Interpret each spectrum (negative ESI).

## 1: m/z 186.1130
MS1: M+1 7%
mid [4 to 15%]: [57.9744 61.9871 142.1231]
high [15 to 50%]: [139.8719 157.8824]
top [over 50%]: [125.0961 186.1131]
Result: Composition C9H16NO3-; not identified further. (p = 1.00). Elutes at 8 s. Energy setting: 30.
Peak formulas, by exact mass: m/z 125.0961 C8H13O-; m/z 142.1231 C8H16NO-; m/z 186.1131 precursor

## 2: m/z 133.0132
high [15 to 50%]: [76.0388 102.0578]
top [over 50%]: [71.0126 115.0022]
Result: Composition C4H5O5-; not identified further. (p = 0.92). Elutes at 55 s. Energy setting: 30.
Peak formulas, by exact mass: m/z 71.0126 C3H3O2-; m/z 115.0022 C4H3O4-

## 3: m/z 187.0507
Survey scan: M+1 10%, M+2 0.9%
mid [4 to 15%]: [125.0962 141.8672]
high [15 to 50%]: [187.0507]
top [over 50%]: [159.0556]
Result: Best ion formula, uncertain: C10H7N2O2-. (p = 0.73). Elutes at 59 s. Energy setting: 30.
Peak formulas, by exact mass: m/z 159.0556 C9H7N2O-; m/z 187.0507 precursor

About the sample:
Species: Arabidopsis thaliana
Acquired on: Thermo Q Exactive HF hybrid Orbitrap
Material: plant tissue
Method: HILIC amide, negative mode
Title: Arabidopsis Nit1 knockout metabolomics
Repository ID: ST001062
